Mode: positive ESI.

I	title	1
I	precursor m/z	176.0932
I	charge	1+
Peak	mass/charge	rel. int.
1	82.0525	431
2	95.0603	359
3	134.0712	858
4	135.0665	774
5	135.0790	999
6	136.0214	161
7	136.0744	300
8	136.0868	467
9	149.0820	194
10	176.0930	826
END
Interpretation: Tentative composition C8H10N5+. (p = 0.50). Eluted at 577 s.
Peaks: 95.0603 = C5H7N2+ (loss of C3H3N3) | 134.0712 = C7H8N3+ (loss of CH2N2) | 135.0665 = C6H7N4+ (loss of C2H3N) | 135.0790 = C7H9N3+• | 136.0744 = C6H8N4+• | 136.0868 = C7H10N3+ (loss of CN2) | 149.0820 = C7H9N4+ (loss of HCN) | 176.0930 = precursor

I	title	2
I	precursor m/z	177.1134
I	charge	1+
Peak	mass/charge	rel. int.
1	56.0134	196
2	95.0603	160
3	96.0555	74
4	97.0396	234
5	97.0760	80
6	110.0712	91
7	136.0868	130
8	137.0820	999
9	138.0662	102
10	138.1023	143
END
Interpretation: Composition C9H13N4+; not identified further. May be an in-source fragment. (p = 0.95). Eluted at 608 s.
Peaks: 95.0603 = C5H7N2+ (loss of C4H6N2) | 96.0555 = C4H6N3+ (loss of C5H7N) | 97.0760 = C5H9N2+ (loss of C4H4N2) | 110.0712 = C5H8N3+ (loss of C4H5N) | 136.0868 = C7H10N3+ (loss of C2H3N) | 137.0820 = C6H9N4+ (loss of C3H4) | 138.1023 = C7H12N3+ (loss of C2HN)

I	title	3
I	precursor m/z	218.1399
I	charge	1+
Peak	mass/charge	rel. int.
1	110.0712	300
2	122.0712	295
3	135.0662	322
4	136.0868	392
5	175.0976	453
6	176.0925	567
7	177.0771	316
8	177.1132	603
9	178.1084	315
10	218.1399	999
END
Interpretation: Tentative composition C11H16N5+. (p = 0.56). Eluted at 637 s.
Peaks: 110.0712 = C5H8N3+ | 122.0712 = C6H8N3+ (loss of C5H8N2) | 135.0662 = C6H7N4+ (loss of C5H9N) | 136.0868 = C7H10N3+ (loss of C4H6N2) | 175.0976 = C9H11N4+ (loss of C2H5N) | 176.0925 = C8H10N5+ (loss of C3H6) | 178.1084 = C8H12N5+ (loss of C3H4) | 218.1399 = precursor

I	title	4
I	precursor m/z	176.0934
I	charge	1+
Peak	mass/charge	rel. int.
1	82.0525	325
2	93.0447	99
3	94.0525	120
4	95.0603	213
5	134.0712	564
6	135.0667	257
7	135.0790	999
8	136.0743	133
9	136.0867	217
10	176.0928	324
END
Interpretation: Tentative composition C8H10N5+. (p = 0.50). Eluted at 644 s.
Peaks: 93.0447 = C5H5N2+ (loss of C3H5N3) | 94.0525 = C5H6N2+• | 95.0603 = C5H7N2+ (loss of C3H3N3) | 134.0712 = C7H8N3+ (loss of CH2N2) | 135.0667 = C6H7N4+ (loss of C2H3N) | 135.0790 = C7H9N3+• | 136.0743 = C6H8N4+• | 136.0867 = C7H10N3+ (loss of CN2) | 176.0928 = precursor

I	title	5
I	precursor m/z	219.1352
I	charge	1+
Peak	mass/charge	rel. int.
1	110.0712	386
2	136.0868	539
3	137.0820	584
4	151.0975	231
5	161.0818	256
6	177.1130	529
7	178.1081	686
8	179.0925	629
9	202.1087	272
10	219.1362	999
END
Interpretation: Composition C10H15N6+; not identified further. (p = 0.97). Eluted at 704 s.
Peaks: 110.0712 = C5H8N3+ | 136.0868 = C7H10N3+ (loss of C3H5N3) | 137.0820 = C6H9N4+ (loss of C4H6N2) | 151.0975 = C7H11N4+ (loss of C3H4N2) | 161.0818 = C8H9N4+ (loss of C2H6N2) | 178.1081 = C8H12N5+ (loss of C2H3N) | 202.1087 = C10H12N5+ (loss of NH3) | 219.1362 = precursor

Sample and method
Mass spectrometer: Q Exactive
Run type: standard
Method: C18 positive ESI Q Exactive Plus
Study: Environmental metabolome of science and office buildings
